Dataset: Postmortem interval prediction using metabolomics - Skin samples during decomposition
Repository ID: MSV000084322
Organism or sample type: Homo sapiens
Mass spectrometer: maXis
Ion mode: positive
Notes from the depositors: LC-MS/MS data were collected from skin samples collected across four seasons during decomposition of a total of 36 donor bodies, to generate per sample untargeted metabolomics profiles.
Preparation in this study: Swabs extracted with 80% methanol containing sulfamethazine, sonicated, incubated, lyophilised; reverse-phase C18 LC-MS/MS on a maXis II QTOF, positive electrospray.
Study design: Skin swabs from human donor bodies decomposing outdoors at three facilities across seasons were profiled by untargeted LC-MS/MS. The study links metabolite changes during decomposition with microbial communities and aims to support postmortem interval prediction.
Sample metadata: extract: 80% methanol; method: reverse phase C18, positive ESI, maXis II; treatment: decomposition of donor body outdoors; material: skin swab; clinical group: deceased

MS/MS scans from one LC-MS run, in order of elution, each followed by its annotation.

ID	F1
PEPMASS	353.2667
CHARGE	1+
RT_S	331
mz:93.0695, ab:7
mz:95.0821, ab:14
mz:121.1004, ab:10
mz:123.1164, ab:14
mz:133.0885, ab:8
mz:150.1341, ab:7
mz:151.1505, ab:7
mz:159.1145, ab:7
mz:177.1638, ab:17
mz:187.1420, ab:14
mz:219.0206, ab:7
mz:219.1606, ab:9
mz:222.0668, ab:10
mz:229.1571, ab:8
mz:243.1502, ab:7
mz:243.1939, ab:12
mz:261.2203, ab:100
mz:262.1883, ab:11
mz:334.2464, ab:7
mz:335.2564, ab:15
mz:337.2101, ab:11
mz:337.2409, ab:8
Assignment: Composition C21H37O4+; not identified further. (p = 0.97).
Peak assignments: 337.2409 C20H33O4+ (CH4 lost); 335.2564 C21H35O3+ (H2O lost); 261.2203 C18H29O+ (C3H8O3 lost); 243.1939 C14H27O3+; 219.1606 C11H23O4+; 177.1638 C13H21+; 123.1164 C9H15+; 121.1004 C9H13+; 93.0695 C7H9+

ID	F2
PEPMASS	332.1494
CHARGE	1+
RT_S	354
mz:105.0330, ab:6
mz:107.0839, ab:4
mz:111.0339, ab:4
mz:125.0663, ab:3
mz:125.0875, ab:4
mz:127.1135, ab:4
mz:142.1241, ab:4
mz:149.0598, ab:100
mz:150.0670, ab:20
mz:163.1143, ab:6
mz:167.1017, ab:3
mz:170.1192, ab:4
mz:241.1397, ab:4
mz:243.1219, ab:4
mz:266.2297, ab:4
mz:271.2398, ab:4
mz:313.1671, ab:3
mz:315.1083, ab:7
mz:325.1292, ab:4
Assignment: Diethylene glycol dibenzoate, O=C(OCCOCCOC(=O)c1ccccc1)c1ccccc1; C18H18O5, [M+NH4]+. No standard was run. (p = 0.92).
Peak assignments: 243.1219 C12H19O5+ (C6H3N lost); 170.1192 C9H16NO2+; 149.0598 C9H9O2+ (*CCOC(=O)c1ccccc1); 107.0839 C8H11+; 105.0330 C7H5O+ benzoyl
Ranked candidates for C18H18O5 [M+NH4]+: Diethylene glycol dibenzoate, O=C(OCCOCCOC(=O)c1ccccc1)c1ccccc1 0.92; other 0.08

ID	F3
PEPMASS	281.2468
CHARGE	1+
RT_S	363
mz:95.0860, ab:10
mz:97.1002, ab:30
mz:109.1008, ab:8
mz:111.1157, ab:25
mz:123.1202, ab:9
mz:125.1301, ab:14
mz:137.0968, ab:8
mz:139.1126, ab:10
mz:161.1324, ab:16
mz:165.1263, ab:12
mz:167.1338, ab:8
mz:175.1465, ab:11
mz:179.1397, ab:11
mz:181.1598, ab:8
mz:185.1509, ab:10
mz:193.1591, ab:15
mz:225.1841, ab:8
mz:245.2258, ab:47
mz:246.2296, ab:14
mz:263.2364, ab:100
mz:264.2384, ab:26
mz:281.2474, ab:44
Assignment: Composition C18H33O2+; not identified further. Class: Fatty Acyls. (p = 1.00).
Peak assignments: 281.2474 precursor; 263.2364 C18H31O+ (H2O lost); 245.2258 C18H29+ (2 H2O lost); 225.1841 C14H25O2+ (C4H8 lost); 193.1591 C13H21O+ (C5H12O lost); 181.1598 C12H21O+; 165.1263 C11H17O+; 139.1126 C9H15O+; 137.0968 C9H13O+; 111.1157 C8H15+; 109.1008 C8H13+; 97.1002 C7H13+; 95.0860 C7H11+

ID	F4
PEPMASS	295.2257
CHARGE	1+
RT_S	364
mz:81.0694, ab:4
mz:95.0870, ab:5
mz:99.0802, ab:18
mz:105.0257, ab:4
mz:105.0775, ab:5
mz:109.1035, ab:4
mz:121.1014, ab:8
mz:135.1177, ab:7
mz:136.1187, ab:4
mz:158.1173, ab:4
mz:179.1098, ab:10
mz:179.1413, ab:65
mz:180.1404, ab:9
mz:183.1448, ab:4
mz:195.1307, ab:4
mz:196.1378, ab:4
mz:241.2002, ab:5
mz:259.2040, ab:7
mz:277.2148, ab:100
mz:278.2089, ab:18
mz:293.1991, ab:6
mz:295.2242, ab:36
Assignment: Likely formula C18H30O3 ([M+H]+, ion C18H31O3+). Class: Fatty Acyls. (p = 0.96).
Peak assignments: 295.2242 precursor; 277.2148 C18H29O2+ (H2O lost); 259.2040 C18H27O+ (2 H2O lost); 179.1413 C12H19O+; 135.1177 C10H15+; 121.1014 C9H13+; 99.0802 C6H11O+; 95.0870 C7H11+; 81.0694 C6H9+

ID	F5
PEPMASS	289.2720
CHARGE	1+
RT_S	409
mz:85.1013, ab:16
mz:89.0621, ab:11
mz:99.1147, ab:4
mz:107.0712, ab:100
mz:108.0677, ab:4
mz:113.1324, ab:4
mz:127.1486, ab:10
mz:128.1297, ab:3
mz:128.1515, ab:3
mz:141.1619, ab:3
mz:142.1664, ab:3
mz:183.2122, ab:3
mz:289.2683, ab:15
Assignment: Likely formula C17H36O3 ([M+H]+, ion C17H37O3+). (p = 0.97).
Peak assignments: 127.1486 C9H19+; 107.0712 C4H11O3+; 85.1013 C6H13+
Ranked candidates for C17H36O3 [M+H]+: 2-(2-tridecoxyethoxy)ethanol, CCCCCCCCCCCCCOCCOCCO 0.39; 2-[2-(11-methyldodecoxy)ethoxy]ethanol, CC(C)CCCCCCCCCCOCCOCCO 0.04; other 0.57

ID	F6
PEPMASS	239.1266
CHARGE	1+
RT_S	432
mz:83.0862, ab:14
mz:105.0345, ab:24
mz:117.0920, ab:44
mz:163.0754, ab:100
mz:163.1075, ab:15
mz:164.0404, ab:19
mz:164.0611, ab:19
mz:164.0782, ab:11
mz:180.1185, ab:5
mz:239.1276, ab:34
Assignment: Likely formula C13H18O4 ([M+H]+, ion C13H19O4+). Class: Benzene and substituted derivatives. (p = 0.94).
Peak assignments: 239.1276 precursor; 163.0754 C10H11O2+ (C3H8O2 lost); 117.0920 C6H13O2+; 105.0345 C7H5O+; 83.0862 C6H11+
Ranked candidates for C13H18O4 [M+H]+: 1-(2-hydroxypropoxy)propan-2-yl benzoate, CC(O)COCC(C)OC(=O)c1ccccc1 0.30; 3-(3-hydroxypropoxy)propyl benzoate, O=C(OCCCOCCCO)c1ccccc1 0.12; 2-(2-hydroxypropoxy)propyl benzoate, CC(O)COC(C)COC(=O)c1ccccc1 0.06; 1-(1-hydroxypropan-2-yloxy)propan-2-yl benzoate, CC(CO)OCC(C)OC(=O)c1ccccc1 0.06; 2-(1-hydroxypropan-2-yloxy)propyl benzoate, CC(CO)OC(C)COC(=O)c1ccccc1 0.03; other 0.43

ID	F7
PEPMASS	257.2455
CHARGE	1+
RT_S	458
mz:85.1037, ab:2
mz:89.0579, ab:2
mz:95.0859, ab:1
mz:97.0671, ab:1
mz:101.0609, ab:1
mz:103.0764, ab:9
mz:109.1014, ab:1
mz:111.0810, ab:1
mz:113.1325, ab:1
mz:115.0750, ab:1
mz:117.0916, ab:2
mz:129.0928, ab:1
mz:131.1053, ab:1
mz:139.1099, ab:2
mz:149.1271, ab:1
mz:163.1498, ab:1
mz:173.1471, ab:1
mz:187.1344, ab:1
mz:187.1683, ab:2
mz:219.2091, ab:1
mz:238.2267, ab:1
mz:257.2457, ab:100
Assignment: Composition C16H33O2+; not identified further. Class: Fatty Acyls. (p = 0.92).
Peak assignments: 257.2457 precursor; 187.1683 C11H23O2+ (C5H10 lost); 131.1053 C7H15O2+; 129.0928 C7H13O2+; 117.0916 C6H13O2+; 115.0750 C6H11O2+; 113.1325 C8H17+; 111.0810 C7H11O+; 109.1014 C8H13+; 103.0764 C5H11O2+; 101.0609 C5H9O2+; 95.0859 C7H11+
Ranked candidates for C16H32O2 [M+H]+: Methyl pentadecanoate, CCCCCCCCCCCCCCC(=O)OC 0.30; Palmitic acid, CCCCCCCCCCCCCCCC(=O)O 0.03; other 0.67

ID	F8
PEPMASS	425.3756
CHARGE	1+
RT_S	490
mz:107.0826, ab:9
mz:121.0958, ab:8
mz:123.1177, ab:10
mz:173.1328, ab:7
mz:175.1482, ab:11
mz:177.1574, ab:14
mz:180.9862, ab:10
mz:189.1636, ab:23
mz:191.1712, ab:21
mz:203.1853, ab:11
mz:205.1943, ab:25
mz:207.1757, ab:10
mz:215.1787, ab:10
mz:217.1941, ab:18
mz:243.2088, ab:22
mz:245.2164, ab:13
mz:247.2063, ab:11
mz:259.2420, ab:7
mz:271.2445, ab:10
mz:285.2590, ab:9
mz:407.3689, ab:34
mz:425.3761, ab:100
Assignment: Composition C30H49O+; not identified further. (p = 0.98).
Peak assignments: 407.3689 C30H47+ (H2O lost); 285.2590 C21H33+; 271.2445 C20H31+; 259.2420 C19H31+; 247.2063 C17H27O+; 243.2088 C18H27+; 217.1941 C16H25+; 215.1787 C16H23+; 207.1757 C14H23O+; 205.1943 C15H25+; 189.1636 C14H21+; 175.1482 C13H19+; 173.1328 C13H17+; 123.1177 C9H15+
Ranked candidates: Protopanaxadiol, CC(C)=CCCC(C)(O)C1CCC2(C)C1C(O)CC1C3(C)CCC(O)C(C)(C)C3CCC12C as [M+H-2H2O]+ 0.25; CC(C)=CCC=C(C)C1CCC2(C)C1C(O)CC1C3(C)CCC(O)C(C)(C)C3CCC12C as [M+H-H2O]+ 0.10; other 0.65
